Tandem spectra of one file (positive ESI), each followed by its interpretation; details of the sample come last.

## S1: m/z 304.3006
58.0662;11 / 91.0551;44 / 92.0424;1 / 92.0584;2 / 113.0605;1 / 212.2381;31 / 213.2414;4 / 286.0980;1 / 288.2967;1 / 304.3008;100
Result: Benzododecinium, CCCCCCCCCCCC[N+](C)(C)Cc1ccccc1 or a close isomer (C21H38N, [M]+). It comes off at 10.7 min.
Candidates for C21H38N [M]+, with the chance of each: Benzododecinium, CCCCCCCCCCCC[N+](C)(C)Cc1ccccc1 0.96; other 0.04
Peak assignments: 58.0662 = C3H8N+; 91.0551 = C7H7+; 212.2381 = C14H30N+ (loss of C7H8); 304.3008 = C21H38N+ (precursor)

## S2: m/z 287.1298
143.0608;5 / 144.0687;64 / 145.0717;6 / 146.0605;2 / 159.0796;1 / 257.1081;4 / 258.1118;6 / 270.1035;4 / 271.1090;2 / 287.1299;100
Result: Ion formula probably C18H15N4+. It comes off at 8.3 min.
Peak assignments: 143.0608 = C9H7N2+; 144.0687 = C9H8N2+•; 270.1035 = C18H12N3+ (loss of NH3); 287.1299 = C18H15N4+ (precursor)

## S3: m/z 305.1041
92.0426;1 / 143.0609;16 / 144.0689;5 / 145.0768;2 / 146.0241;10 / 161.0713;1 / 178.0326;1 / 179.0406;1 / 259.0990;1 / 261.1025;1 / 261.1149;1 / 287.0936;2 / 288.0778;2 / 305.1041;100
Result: C17H13N4O2+; most likely C17H12N4O2 as [M+H]+. No structure assigned. It comes off at 8.2 min.
Candidates for C17H12N4O2 [M+H]+, with the chance of each: O=c1[nH]c2ccccc2c(=O)n1N=Cc1c[nH]c2ccccc12 0.19; O=c1[nH]c2ccccc2c(=O)n1Nc1ccc2ccccc2n1 (in silico) 0.14; other 0.67
Peak assignments: 143.0609 = C9H7N2+; 144.0689 = C9H8N2+•; 145.0768 = C9H9N2+; 161.0713 = C9H9N2O+; 261.1149 = C16H13N4+ (loss of CO2); 287.0936 = C17H11N4O+ (loss of H2O); 288.0778 = C17H10N3O2+ (loss of NH3); 305.1041 = C17H13N4O2+ (precursor)

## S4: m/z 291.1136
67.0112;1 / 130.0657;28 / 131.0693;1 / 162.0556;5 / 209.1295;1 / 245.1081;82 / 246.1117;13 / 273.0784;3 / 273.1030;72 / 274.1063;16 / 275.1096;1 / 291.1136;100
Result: C18H15N2O2+; most likely C18H14N2O2 as [M+H]+. No structure assigned. It comes off at 8.4 min.
Peak assignments: 130.0657 = C9H8N+; 162.0556 = C9H8NO2+; 245.1081 = C17H13N2+ (loss of CH2O2); 273.1030 = C18H13N2O+ (loss of H2O); 291.1136 = C18H15N2O2+ (precursor)

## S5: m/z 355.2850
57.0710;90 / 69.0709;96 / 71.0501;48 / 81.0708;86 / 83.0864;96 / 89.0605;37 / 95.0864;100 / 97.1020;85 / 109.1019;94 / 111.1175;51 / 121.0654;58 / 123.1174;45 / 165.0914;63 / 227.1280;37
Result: Ion formula C21H39O4+; adduct and structure open. It comes off at 11.1 min.
Peak assignments: 57.0710 = C4H9+; 69.0709 = C5H9+; 71.0501 = C4H7O+; 81.0708 = C6H9+; 83.0864 = C6H11+; 95.0864 = C7H11+; 97.1020 = C7H13+; 109.1019 = C8H13+; 111.1175 = C8H15+; 121.0654 = C8H9O+; 123.1174 = C9H15+; 165.0914 = C10H13O2+; 227.1280 = C12H19O4+

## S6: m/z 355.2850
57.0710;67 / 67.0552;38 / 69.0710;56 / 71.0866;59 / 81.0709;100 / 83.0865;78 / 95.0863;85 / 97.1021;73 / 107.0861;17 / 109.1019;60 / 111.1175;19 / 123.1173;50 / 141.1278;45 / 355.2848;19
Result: Ion formula C21H39O4+; adduct and structure open. It comes off at 11.4 min.
Peak assignments: 57.0710 = C4H9+; 67.0552 = C5H7+; 69.0710 = C5H9+; 71.0866 = C5H11+; 81.0709 = C6H9+; 83.0865 = C6H11+; 95.0863 = C7H11+; 97.1021 = C7H13+; 107.0861 = C8H11+; 109.1019 = C8H13+; 111.1175 = C8H15+; 123.1173 = C9H15+; 141.1278 = C9H17O+; 355.2848 = C21H39O4+ (precursor)

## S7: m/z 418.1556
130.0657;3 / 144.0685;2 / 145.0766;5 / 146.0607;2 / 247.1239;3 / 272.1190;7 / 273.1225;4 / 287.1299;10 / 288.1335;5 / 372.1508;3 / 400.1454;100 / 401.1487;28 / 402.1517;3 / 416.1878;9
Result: Formula only (level 4): C17H17F2N9O2, [M+H]+. It comes off at 9.8 min.
Peak assignments: 145.0766 = C9H9N2+; 400.1454 = C17H16F2N9O+ (loss of H2O)

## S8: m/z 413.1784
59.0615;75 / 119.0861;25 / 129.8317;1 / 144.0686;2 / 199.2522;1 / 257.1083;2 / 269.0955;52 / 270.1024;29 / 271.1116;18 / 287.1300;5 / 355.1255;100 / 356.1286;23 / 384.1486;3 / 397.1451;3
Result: Unassigned. It comes off at 10.0 min.

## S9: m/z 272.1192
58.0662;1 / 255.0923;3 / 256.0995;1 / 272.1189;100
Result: C18H14N3+; most likely C18H13N3 as [M+H]+. No structure assigned. It comes off at 8.1 min.
Candidates for C18H13N3 [M+H]+, with the chance of each: 12H-indolo[3,2-c]carbazol-5-amine, Nn1c2ccccc2c2c3[nH]c4ccccc4c3ccc21 0.06; 11H-indolo[2,3-a]carbazol-12-amine, Nn1c2ccccc2c2ccc3c4ccccc4[nH]c3c21 0.04; other 0.90
Peak assignments: 255.0923 = C18H11N2+ (loss of NH3); 272.1189 = C18H14N3+ (precursor)

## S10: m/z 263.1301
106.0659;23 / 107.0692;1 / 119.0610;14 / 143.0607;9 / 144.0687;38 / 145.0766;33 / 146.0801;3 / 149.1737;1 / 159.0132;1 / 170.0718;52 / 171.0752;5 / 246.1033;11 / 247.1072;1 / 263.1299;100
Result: C16H15N4+; most likely C16H14N4 as [M+H]+. No structure assigned. It comes off at 8.7 min.
Peak assignments: 106.0659 = C7H8N+; 119.0610 = C7H7N2+; 143.0607 = C9H7N2+; 144.0687 = C9H8N2+•; 145.0766 = C9H9N2+; 170.0718 = C10H8N3+ (loss of C6H7N); 246.1033 = C16H12N3+ (loss of NH3); 263.1299 = C16H15N4+ (precursor)

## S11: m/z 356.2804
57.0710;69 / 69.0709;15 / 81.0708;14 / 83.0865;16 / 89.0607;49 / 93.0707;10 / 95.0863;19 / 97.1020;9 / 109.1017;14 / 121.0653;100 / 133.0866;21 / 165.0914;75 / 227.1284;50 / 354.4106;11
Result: C20H38NO4+; most likely C20H34O4 as [M+NH4]+. No structure assigned. It comes off at 11.1 min.
Candidates for C20H34O4 [M+NH4]+, with the chance of each: CC(C)(C)CC(C)(C)c1ccc(OCCOCCOCCO)cc1 0.44; 2-[2-[2-(2,6-ditert-butylphenoxy)ethoxy]ethoxy]ethanol, CC(C)(C)c1cccc(C(C)(C)C)c1OCCOCCOCCO 0.06; other 0.50
Peak assignments: 57.0710 = C4H9+; 69.0709 = C5H9+; 81.0708 = C6H9+; 83.0865 = C6H11+; 93.0707 = C7H9+; 95.0863 = C7H11+; 97.1020 = C7H13+; 109.1017 = C8H13+; 121.0653 = C8H9O+; 165.0914 = C10H13O2+; 227.1284 = C12H19O4+

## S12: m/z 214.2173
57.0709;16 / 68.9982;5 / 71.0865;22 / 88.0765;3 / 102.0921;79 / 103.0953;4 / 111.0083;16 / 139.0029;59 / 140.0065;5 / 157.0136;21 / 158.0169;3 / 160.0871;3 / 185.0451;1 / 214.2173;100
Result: C13H28NO+; most likely C13H27NO as [M+H]+. No structure assigned. It comes off at 11.1 min.
Candidates for C13H27NO [M+H]+, with the chance of each: N-octylpentanamide, CCCCCCCCNC(=O)CCCC 0.10; 3-methyl-N-octylbutanamide, CCCCCCCCNC(=O)CC(C)C 0.04; other 0.86
Peak assignments: 57.0709 = C4H9+; 71.0865 = C5H11+; 102.0921 = C5H12NO+; 214.2173 = C13H28NO+ (precursor)

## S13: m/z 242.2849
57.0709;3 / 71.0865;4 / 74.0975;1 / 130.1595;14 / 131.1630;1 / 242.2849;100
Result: Ion formula C16H36N+; adduct and structure open. Class: Organonitrogen compounds. It comes off at 9.5 min.
Peak assignments: 57.0709 = C4H9+; 71.0865 = C5H11+; 74.0975 = C4H12N+; 130.1595 = C8H20N+; 242.2849 = C16H36N+ (precursor)

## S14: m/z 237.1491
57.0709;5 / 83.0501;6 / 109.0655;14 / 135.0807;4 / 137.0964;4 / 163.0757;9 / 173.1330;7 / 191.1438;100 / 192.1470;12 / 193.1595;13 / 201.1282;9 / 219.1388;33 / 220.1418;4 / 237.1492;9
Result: C14H21O3+; most likely C14H20O3 as [M+H]+. No structure assigned. It comes off at 9.4 min.
Peak assignments: 57.0709 = C4H9+; 83.0501 = C5H7O+; 109.0655 = C7H9O+; 135.0807 = C9H11O+; 137.0964 = C9H13O+; 163.0757 = C10H11O2+ (loss of C4H10O); 173.1330 = C13H17+ (loss of CH2O2 + H2O); 191.1438 = C13H19O+ (loss of CH2O2); 193.1595 = C13H21O+ (loss of CO2); 201.1282 = C14H17O+ (loss of 2 H2O); 219.1388 = C14H19O2+ (loss of H2O); 237.1492 = C14H21O3+ (precursor)

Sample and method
Organism: Homo sapiens
MS platform: Q Exactive
Sample: material: cultured cells
Dataset: Data for: Short-chain fatty acids activate acetyltransferase p300/CBP
